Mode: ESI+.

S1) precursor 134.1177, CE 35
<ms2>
  <ion mz="58.066" rel="0.060" label="C3H8N+ (C3H8O2 lost)"/>
  <ion mz="98.097" rel="1.000" label="C6H12N+ (2 H2O lost)"/>
  <ion mz="116.107" rel="0.495" label="C6H14NO+ (H2O lost)"/>
  <ion mz="134.118" rel="0.834" label="precursor"/>
</ms2>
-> [M+H]+, C6H15NO2, CC(O)CNCC(C)O, Diisopropanolamine [level 2]. Retention time: 5.4 min.

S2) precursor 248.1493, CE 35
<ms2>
  <ion mz="60.082" rel="0.083" label="C3H10N+"/>
  <ion mz="85.029" rel="1.000" label="C4H5O2+"/>
  <ion mz="87.045" rel="0.047"/>
  <ion mz="103.039" rel="0.191" label="C4H7O3+"/>
  <ion mz="144.102" rel="0.050" label="C7H14NO2+"/>
  <ion mz="145.050" rel="0.068"/>
  <ion mz="189.076" rel="0.182" label="C8H13O5+ (C3H9N lost)"/>
  <ion mz="248.150" rel="0.435" label="precursor"/>
</ms2>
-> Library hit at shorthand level: CAR 4:0;O | C11H21NO5 | [M+H]+. Retention time: 4.7 min.

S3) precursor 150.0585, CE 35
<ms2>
  <ion mz="56.050" rel="0.231" label="C3H6N+ (C2H6O2S lost)"/>
  <ion mz="61.011" rel="0.168" label="C2H5S+ (C3H7NO2 lost)"/>
  <ion mz="74.061" rel="0.044" label="C3H8NO+ (C2H4OS lost)"/>
  <ion mz="87.027" rel="0.074" label="C4H7S+ (CH5NO2 lost)"/>
  <ion mz="102.055" rel="0.248" label="C4H8NO2+ (CH4S lost)"/>
  <ion mz="104.053" rel="1.000" label="C4H10NS+ (CH2O2 lost)"/>
  <ion mz="133.032" rel="0.720" label="C5H9O2S+ (NH3 lost)"/>
  <ion mz="150.059" rel="0.157" label="precursor"/>
</ms2>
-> Putatively Methionine (C5H11NO2S, [M+H]+): CSCCC(N)C(=O)O. Class: Organic acids and derivatives > Carboxylic acids and derivatives. Retention time: 5.1 min.

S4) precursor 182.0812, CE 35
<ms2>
  <ion mz="91.055" rel="0.055" label="C7H7+ (C2H5NO3 lost)"/>
  <ion mz="119.050" rel="0.204" label="C8H7O+ (CH5NO2 lost)"/>
  <ion mz="123.044" rel="0.408" label="C7H7O2+ (C2H5NO lost)"/>
  <ion mz="136.076" rel="1.000" label="C8H10NO+ (CH2O2 lost)"/>
  <ion mz="147.044" rel="0.183" label="C9H7O2+ (H2O + NH3 lost)"/>
  <ion mz="165.055" rel="0.360" label="C9H9O3+ (NH3 lost)"/>
</ms2>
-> Tyrosine, C9H11NO3, [M+H]+, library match (level 2). SMILES NC(Cc1ccc(O)cc1)C(=O)O. Retention time: 5.9 min.

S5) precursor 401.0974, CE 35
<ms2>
  <ion mz="71.050" rel="0.302" label="C4H7O+"/>
  <ion mz="82.990" rel="0.058" label="H4O3P+"/>
  <ion mz="83.050" rel="0.188" label="C5H7O+"/>
  <ion mz="89.060" rel="0.087" label="C4H9O2+"/>
  <ion mz="101.060" rel="0.555" label="C5H9O2+"/>
  <ion mz="119.071" rel="1.000" label="C5H11O3+"/>
  <ion mz="137.081" rel="0.225" label="C5H13O4+"/>
  <ion mz="165.032" rel="0.057" label="C5H10O4P+"/>
  <ion mz="201.053" rel="0.594" label="C5H14O6P+"/>
</ms2>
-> The ion is C10H27O12P2+. Retention time: 5.5 min.

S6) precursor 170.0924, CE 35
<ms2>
  <ion mz="83.061" rel="0.028" label="C4H7N2+ (C3H5NO2 lost)"/>
  <ion mz="96.069" rel="0.306"/>
  <ion mz="97.077" rel="0.097" label="C5H9N2+ (C2H3NO2 lost)"/>
  <ion mz="109.077" rel="0.416" label="C6H9N2+ (CH3NO2 lost)"/>
  <ion mz="124.087" rel="0.534" label="C6H10N3+ (CH2O2 lost)"/>
  <ion mz="125.071" rel="0.044" label="C6H9N2O+ (CH3NO lost)"/>
  <ion mz="126.103" rel="0.219" label="C6H12N3+ (CO2 lost)"/>
  <ion mz="153.066" rel="0.026" label="C7H9N2O2+ (NH3 lost)"/>
  <ion mz="170.093" rel="1.000" label="precursor"/>
</ms2>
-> [M+H]+ of 3-methylhistidine (C7H11N3O2); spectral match. Cn1cncc1CC(N)C(=O)O The isomer 1-Methyl-L-histidine (Cn1cnc(CC(N)C(=O)O)c1) fits about as well. Retention time: 5.9 min.

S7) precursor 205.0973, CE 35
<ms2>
  <ion mz="85.029" rel="0.195"/>
  <ion mz="86.032" rel="0.109"/>
  <ion mz="118.065" rel="0.065" label="C8H8N+ (C3H5NO2 lost)"/>
  <ion mz="132.081" rel="0.054" label="C9H10N+ (C2H3NO2 lost)"/>
  <ion mz="144.081" rel="0.158" label="C10H10N+ (CH3NO2 lost)"/>
  <ion mz="146.060" rel="0.895" label="C9H8NO+ (C2H5NO lost)"/>
  <ion mz="159.092" rel="0.111" label="C10H11N2+ (CH2O2 lost)"/>
  <ion mz="170.060" rel="0.071" label="C11H8NO+ (H2O + NH3 lost)"/>
  <ion mz="188.071" rel="1.000" label="C11H10NO2+ (NH3 lost)"/>
</ms2>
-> [M+H]+, C11H12N2O2, NC(Cc1c[nH]c2ccccc12)C(=O)O, Tryptophan [level 2] Ambiguous: O=C(O)CNCc1c[nH]c2ccccc12 fits too. Retention time: 5.1 min.

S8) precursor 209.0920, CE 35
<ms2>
  <ion mz="74.024" rel="0.178" label="C2H4NO2+"/>
  <ion mz="94.066" rel="1.000" label="C6H8N+"/>
  <ion mz="99.008" rel="0.141" label="C4H3O3+"/>
  <ion mz="104.050" rel="0.043" label="C7H6N+"/>
  <ion mz="118.065" rel="0.206" label="C8H8N+ (C2H5NO3 lost)"/>
  <ion mz="120.045" rel="0.373" label="C7H6NO+ (C3H7NO2 lost)"/>
  <ion mz="132.045" rel="0.081" label="C8H6NO+ (C2H7NO2 lost)"/>
  <ion mz="136.076" rel="0.683" label="C8H10NO+ (C2H3NO2 lost)"/>
  <ion mz="146.060" rel="0.999" label="C9H8NO+ (CH5NO2 lost)"/>
  <ion mz="150.055" rel="0.454" label="C8H8NO2+ (C2H5NO lost)"/>
  <ion mz="163.087" rel="0.086" label="C9H11N2O+ (CH2O2 lost)"/>
  <ion mz="164.071" rel="0.111" label="C9H10NO2+ (CH3NO lost)"/>
  <ion mz="174.055" rel="0.762" label="C10H8NO2+ (H2O + NH3 lost)"/>
  <ion mz="192.066" rel="0.505" label="C10H10NO3+ (NH3 lost)"/>
</ms2>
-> Putatively Kynurenine (C10H12N2O3, [M+H]+): Nc1ccccc1C(=O)CC(N)C(=O)O Stereochemistry is not determined. (Organic oxygen compounds / Organooxygen compounds). Retention time: 4.7 min.

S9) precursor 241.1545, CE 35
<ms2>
  <ion mz="58.066" rel="0.012" label="C3H8N+"/>
  <ion mz="84.081" rel="0.007" label="C5H10N+"/>
  <ion mz="125.108" rel="0.019" label="C7H13N2+"/>
  <ion mz="126.092" rel="0.008" label="C7H12NO+"/>
  <ion mz="128.107" rel="0.013" label="C7H14NO+"/>
  <ion mz="171.113" rel="0.043" label="C8H15N2O2+ (C4H6O lost)"/>
  <ion mz="196.097" rel="0.016" label="C10H14NO3+ (C2H7N lost)"/>
  <ion mz="209.060" rel="0.006"/>
  <ion mz="241.155" rel="1.000" label="precursor"/>
</ms2>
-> Best ion formula, uncertain: C12H21N2O3+. Retention time: 4.9 min.

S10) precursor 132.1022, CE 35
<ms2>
  <ion mz="86.097" rel="1.000" label="C5H12N+ (CH2O2 lost)"/>
  <ion mz="132.102" rel="0.048" label="precursor"/>
</ms2>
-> The ion is C6H14NO2+. Likely class: Carboxylic acids and derivatives. Retention time: 4.2 min.

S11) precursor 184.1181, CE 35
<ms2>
  <ion mz="57.034" rel="0.298" label="C3H5O+"/>
  <ion mz="75.045" rel="1.000" label="C3H7O2+"/>
  <ion mz="87.045" rel="0.125" label="C4H7O2+ (C2H11NO3 lost)"/>
  <ion mz="93.055" rel="0.419" label="C3H9O3+ (C3H9NO2 lost)"/>
  <ion mz="101.060" rel="0.144" label="C5H9O2+ (CH9NO3 lost)"/>
  <ion mz="119.071" rel="0.372" label="C5H11O3+ (CH7NO2 lost)"/>
  <ion mz="131.071" rel="0.263" label="C6H11O3+ (2 H2O + NH3 lost)"/>
  <ion mz="149.081" rel="0.225" label="C6H13O4+ (H2O + NH3 lost)"/>
  <ion mz="167.092" rel="0.613" label="C6H15O5+ (NH3 lost)"/>
</ms2>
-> C6H18NO5+; most likely C6H14O5 as [M+NH4]+. No structure assigned. Retention time: 4.4 min.
Possible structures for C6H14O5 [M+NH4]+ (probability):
Diglycerol, OCC(O)COCC(O)CO: 48%
other: 52%

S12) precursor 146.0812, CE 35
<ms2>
  <ion mz="60.082" rel="0.209" label="C3H10N+ (C3H2O3 lost)"/>
  <ion mz="87.045" rel="0.601" label="C4H7O2+ (C2H5NO lost)"/>
  <ion mz="100.076" rel="1.000" label="C5H10NO+ (CH2O2 lost)"/>
  <ion mz="128.071" rel="0.059" label="C6H10NO2+ (H2O lost)"/>
  <ion mz="146.081" rel="0.884" label="precursor"/>
</ms2>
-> C6H12NO3+; most likely C6H11NO3 as [M+H]+. No structure assigned. Likely class: Carboxylic acids and derivatives. Retention time: 6.1 min.
Possible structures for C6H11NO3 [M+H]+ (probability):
CN1CC(O)CC1C(=O)O: 11%
O=C(O)C1CCC(O)CN1: 3%
other: 86%

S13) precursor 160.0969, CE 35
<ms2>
  <ion mz="52.920" rel="0.413"/>
  <ion mz="54.905" rel="0.470"/>
  <ion mz="64.005" rel="0.438"/>
  <ion mz="84.045" rel="0.569" label="C4H6NO+ (C3H8O2 lost)"/>
  <ion mz="97.943" rel="0.454"/>
  <ion mz="116.071" rel="1.000" label="C5H10NO2+ (C2H4O lost)"/>
  <ion mz="144.066" rel="0.938" label="C6H10NO3+ (CH4 lost)"/>
</ms2>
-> The ion is C7H14NO3+. Retention time: 5.7 min.

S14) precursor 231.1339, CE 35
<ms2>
  <ion mz="70.066" rel="0.179" label="C4H8N+"/>
  <ion mz="116.071" rel="1.000" label="C5H10NO2+"/>
</ms2>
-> The ion is C10H19N2O4+. Likely class: Carboxylic acids and derivatives. Retention time: 5.9 min.

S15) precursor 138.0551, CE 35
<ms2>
  <ion mz="72.053" rel="0.005"/>
  <ion mz="93.058" rel="0.011" label="C6H7N+•"/>
  <ion mz="94.066" rel="0.016" label="C6H8N+ (CO2 lost)"/>
  <ion mz="110.060" rel="0.015" label="C6H8NO+ (CO lost)"/>
  <ion mz="120.045" rel="0.006" label="C7H6NO+ (H2O lost)"/>
  <ion mz="138.055" rel="1.000" label="precursor"/>
</ms2>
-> The ion is C7H8NO2+. Likely class: Pyridines and derivatives. Retention time: 5.4 min.

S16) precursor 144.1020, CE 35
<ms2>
  <ion mz="72.082" rel="0.339" label="C4H10N+ (C3H4O2 lost)"/>
  <ion mz="77.991" rel="0.126"/>
  <ion mz="86.061" rel="0.217" label="C4H8NO+ (C3H6O lost)"/>
  <ion mz="88.040" rel="0.392" label="C3H6NO2+ (C4H8 lost)"/>
  <ion mz="100.068" rel="0.273"/>
  <ion mz="100.076" rel="1.000" label="C5H10NO+ (C2H4O lost)"/>
  <ion mz="111.045" rel="0.164"/>
  <ion mz="112.113" rel="0.216"/>
  <ion mz="118.065" rel="0.712"/>
  <ion mz="128.071" rel="0.537" label="C6H10NO2+ (CH4 lost)"/>
  <ion mz="129.140" rel="0.205"/>
</ms2>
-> The ion is C7H14NO2+. Retention time: 5.1 min.

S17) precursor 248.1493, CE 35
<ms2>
  <ion mz="60.082" rel="0.087" label="C3H10N+"/>
  <ion mz="85.029" rel="1.000" label="C4H5O2+"/>
  <ion mz="87.045" rel="0.047"/>
  <ion mz="103.040" rel="0.199" label="C4H7O3+"/>
  <ion mz="144.102" rel="0.061" label="C7H14NO2+"/>
  <ion mz="145.050" rel="0.076"/>
  <ion mz="189.076" rel="0.187" label="C8H13O5+ (C3H9N lost)"/>
  <ion mz="248.150" rel="0.441" label="precursor"/>
</ms2>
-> [M+H]+ of CAR 4:0;O, C11H21NO5; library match, given at the level the spectrum supports. (acylcarnitine). Retention time: 5.0 min.

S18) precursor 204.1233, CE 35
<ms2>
  <ion mz="60.082" rel="0.107" label="C3H10N+"/>
  <ion mz="85.029" rel="1.000" label="C4H5O2+"/>
  <ion mz="144.102" rel="0.048" label="C7H14NO2+ (C2H4O2 lost)"/>
  <ion mz="145.050" rel="0.183" label="C6H9O4+ (C3H9N lost)"/>
  <ion mz="204.123" rel="0.370" label="precursor"/>
</ms2>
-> The ion is C9H18NO4+. Likely class: Carboxylic acids and derivatives. Retention time: 4.2 min.

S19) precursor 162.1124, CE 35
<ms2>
  <ion mz="60.082" rel="0.080" label="C3H10N+"/>
  <ion mz="85.029" rel="0.029" label="C4H5O2+ (C3H11NO lost)"/>
  <ion mz="102.092" rel="0.043" label="C5H12NO+ (C2H4O2 lost)"/>
  <ion mz="103.039" rel="0.187" label="C4H7O3+ (C3H9N lost)"/>
  <ion mz="162.113" rel="1.000" label="precursor"/>
</ms2>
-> The ion is C7H16NO3+. Retention time: 6.1 min.

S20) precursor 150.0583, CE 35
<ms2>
  <ion mz="56.050" rel="0.232" label="C3H6N+ (C2H6O2S lost)"/>
  <ion mz="61.011" rel="0.126" label="C2H5S+ (C3H7NO2 lost)"/>
  <ion mz="74.061" rel="0.048" label="C3H8NO+ (C2H4OS lost)"/>
  <ion mz="87.027" rel="0.054" label="C4H7S+ (CH5NO2 lost)"/>
  <ion mz="102.056" rel="0.208" label="C4H8NO2+ (CH4S lost)"/>
  <ion mz="104.053" rel="1.000" label="C4H10NS+ (CH2O2 lost)"/>
  <ion mz="133.032" rel="0.721" label="C5H9O2S+ (NH3 lost)"/>
  <ion mz="150.058" rel="0.157" label="precursor"/>
</ms2>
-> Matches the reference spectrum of Methionine. Formula C5H11NO2S, ion [M+H]+, structure S(C)CCC(N)C(=O)O. Belongs to Carboxylic acids and derivatives. Retention time: 4.7 min.

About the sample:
Organism: Mus musculus
Instrument: Thermo Q Exactive Orbitrap
Sample: treatment: 13C-glucose infusion of dam for 3 hours; material: fetal heart; health: diabetic pregnancy (hyperglycemic); genotype: Akita diabetic dam; time: embryonic day 12; chromatography: HILIC; SeQuant ZIC-HILIC (150 x 2.1mm,5um)
Dataset: Atlas of fetal metabolism during mid-to-late gestation and diabetic pregnancy!
